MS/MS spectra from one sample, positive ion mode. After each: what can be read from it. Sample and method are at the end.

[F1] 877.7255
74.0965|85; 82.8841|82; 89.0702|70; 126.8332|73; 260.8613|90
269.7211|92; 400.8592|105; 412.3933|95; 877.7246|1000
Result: Not annotated.

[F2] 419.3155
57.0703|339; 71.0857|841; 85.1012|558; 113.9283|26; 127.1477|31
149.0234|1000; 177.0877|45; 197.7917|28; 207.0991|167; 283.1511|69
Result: Best formula C26H42O4 as [M+H]+; not identified further.
Annotated peaks: 57.0703: C4H9+; 71.0857: C5H11+; 85.1012: C6H13+; 149.0234: C8H5O3+

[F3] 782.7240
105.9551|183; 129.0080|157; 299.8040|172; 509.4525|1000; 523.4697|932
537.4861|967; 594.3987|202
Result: Lipid: TG 45:0 (C48H92O6, [M+NH4]+). Only the total of carbons and double bonds is known.
Annotated peaks: 537.4861: C34H65O4+

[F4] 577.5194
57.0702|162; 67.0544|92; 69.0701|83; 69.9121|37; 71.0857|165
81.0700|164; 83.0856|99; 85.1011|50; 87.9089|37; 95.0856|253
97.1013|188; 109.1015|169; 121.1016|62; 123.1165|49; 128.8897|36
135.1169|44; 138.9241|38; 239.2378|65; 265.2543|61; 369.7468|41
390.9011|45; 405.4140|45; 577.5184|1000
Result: Ion formula C37H69O4+; adduct and structure open. Class: Glycerolipids. (p = 1.00).
Annotated peaks: 57.0702: C4H9+; 67.0544: C5H7+; 69.0701: C5H9+; 71.0857: C5H11+; 81.0700: C6H9+; 83.0856: C6H11+; 85.1011: C6H13+; 95.0856: C7H11+; 97.1013: C7H13+; 109.1015: C8H13+; 121.1016: C9H13+; 123.1165: C9H15+; 135.1169: C10H15+; 239.2378: C16H31O+; 577.5184: precursor

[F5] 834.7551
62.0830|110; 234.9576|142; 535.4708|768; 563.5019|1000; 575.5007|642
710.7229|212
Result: [M+NH4]+ of TG 49:2, C52H96O6 (rule-based lipid annotation).
Annotated peaks: 535.4708: C34H63O4+; 563.5019: C36H67O4+

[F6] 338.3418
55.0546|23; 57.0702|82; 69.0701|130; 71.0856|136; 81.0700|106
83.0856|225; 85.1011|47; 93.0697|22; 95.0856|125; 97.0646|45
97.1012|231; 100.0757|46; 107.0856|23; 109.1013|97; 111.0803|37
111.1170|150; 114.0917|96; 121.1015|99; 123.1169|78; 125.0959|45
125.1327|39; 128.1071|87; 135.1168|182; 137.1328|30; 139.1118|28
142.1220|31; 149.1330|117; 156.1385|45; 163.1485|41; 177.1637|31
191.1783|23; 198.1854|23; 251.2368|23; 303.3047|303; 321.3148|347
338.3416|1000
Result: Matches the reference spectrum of FA 22:1 amide: C22H43NO, ion [M+H]+. Double-bond position and branching are not determined. Class: fatty acid amide. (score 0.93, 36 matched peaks).
Annotated peaks: 55.0546: C4H7+; 57.0702: C4H9+; 69.0701: C5H9+; 71.0856: C5H11+; 81.0700: C6H9+; 83.0856: C6H11+; 85.1011: C6H13+; 93.0697: C7H9+; 95.0856: C7H11+; 97.0646: C6H9O+; 97.1012: C7H13+; 100.0757: C5H10NO+; 107.0856: C8H11+; 109.1013: C8H13+; 111.0803: C7H11O+; 111.1170: C8H15+; 114.0917: C6H12NO+; 121.1015: C9H13+; 123.1169: C9H15+; 125.0959: C8H13O+; 125.1327: C9H17+; 128.1071: C7H14NO+; 135.1168: C10H15+; 137.1328: C10H17+; 139.1118: C9H15O+ (C13H29N lost); 142.1220: C8H16NO+ (C14H28 lost); 149.1330: C11H17+ (C11H27NO lost); 156.1385: C9H18NO+ (C13H26 lost); 163.1485: C12H19+ (C10H25NO lost); 177.1637: C13H21+ (C9H23NO lost); 198.1854: C12H24NO+ (C10H20 lost); 303.3047: C22H39+ (H2O + NH3 lost); 321.3148: C22H41O+ (NH3 lost); 338.3416: precursor

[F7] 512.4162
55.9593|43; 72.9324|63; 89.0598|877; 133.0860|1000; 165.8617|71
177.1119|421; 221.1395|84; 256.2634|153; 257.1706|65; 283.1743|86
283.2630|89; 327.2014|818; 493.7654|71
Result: Likely formula C26H54O8 ([M+NH4]+, ion C26H58NO8+). Class: Organooxygen compounds. (p = 0.94).
Ranked candidates for C26H54O8 [M+NH4]+: Dodecylheptaglycol, CCCCCCCCCCCCOCCOCCOCCOCCOCCOCCOCCO 30%; CCCCCCCCCCC(C)OCCOCCOCCOCCOCCOCCOCCO (in silico) 5%; something else 65%
Annotated peaks: 89.0598: C4H9O2+; 133.0860: C6H13O3+; 177.1119: C8H17O4+; 256.2634: C16H34NO+; 283.1743: C12H27O7+; 327.2014: C14H31O8+ (C12H27N lost)

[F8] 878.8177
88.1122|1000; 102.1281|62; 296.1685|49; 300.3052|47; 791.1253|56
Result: Ion formula C55H108NO6+; adduct and structure open. (p = 0.96).

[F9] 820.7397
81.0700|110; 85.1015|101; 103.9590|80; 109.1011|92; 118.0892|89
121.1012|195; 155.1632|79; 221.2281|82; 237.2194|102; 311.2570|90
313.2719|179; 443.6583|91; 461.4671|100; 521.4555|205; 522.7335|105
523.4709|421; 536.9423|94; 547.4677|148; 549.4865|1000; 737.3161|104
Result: Likely formula C51H94O6 ([M+NH4]+, ion C51H98NO6+). Class: Glycerolipids. (p = 1.00).
Annotated peaks: 81.0700: C6H9+; 85.1015: C6H13+; 109.1011: C8H13+; 121.1012: C9H13+; 311.2570: C19H35O3+; 521.4555: C33H61O4+; 523.4709: C33H63O4+; 549.4865: C35H65O4+

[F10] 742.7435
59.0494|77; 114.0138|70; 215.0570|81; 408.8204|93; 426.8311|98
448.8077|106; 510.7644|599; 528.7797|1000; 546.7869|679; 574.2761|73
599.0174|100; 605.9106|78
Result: No confident match or formula.

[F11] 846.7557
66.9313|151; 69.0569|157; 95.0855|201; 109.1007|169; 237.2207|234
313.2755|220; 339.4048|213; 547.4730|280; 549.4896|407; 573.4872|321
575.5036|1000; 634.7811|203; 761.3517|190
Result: Ion formula C53H100NO6+; adduct and structure open. Class: Glycerolipids. (p = 1.00).
Annotated peaks: 95.0855: C7H11+; 109.1007: C8H13+; 237.2207: C16H29O+; 313.2755: C22H35N+•; 547.4730: C35H63O4+; 549.4896: C35H65O4+; 573.4872: C37H65O4+; 575.5036: C37H67O4+

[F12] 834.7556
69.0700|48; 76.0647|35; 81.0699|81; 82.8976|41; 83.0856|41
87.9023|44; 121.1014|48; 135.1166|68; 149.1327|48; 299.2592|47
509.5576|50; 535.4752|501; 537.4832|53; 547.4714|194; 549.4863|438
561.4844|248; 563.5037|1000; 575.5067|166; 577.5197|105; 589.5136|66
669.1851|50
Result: [M+NH4]+ of TG 49:2, C52H96O6 (rule-based lipid annotation).
Annotated peaks: 69.0700: C5H9+; 81.0699: C6H9+; 83.0856: C6H11+; 121.1014: C9H13+; 135.1166: C10H15+; 149.1327: C11H17+; 299.2592: C18H35O3+; 547.4714: C35H63O4+; 549.4863: C35H65O4+; 563.5037: C36H67O4+; 577.5197: C37H69O4+

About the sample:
Species: Homo sapiens
Instrument: Thermo Q Exactive Orbitrap
Study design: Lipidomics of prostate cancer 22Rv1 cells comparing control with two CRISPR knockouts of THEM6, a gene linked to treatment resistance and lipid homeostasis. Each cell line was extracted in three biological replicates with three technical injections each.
Material: prostate cancer cells
Strain: 22Rv1
Genotype: THEM6 knockout 1 (CRISPR)
Extract: butanol-methanol 1:1
Sample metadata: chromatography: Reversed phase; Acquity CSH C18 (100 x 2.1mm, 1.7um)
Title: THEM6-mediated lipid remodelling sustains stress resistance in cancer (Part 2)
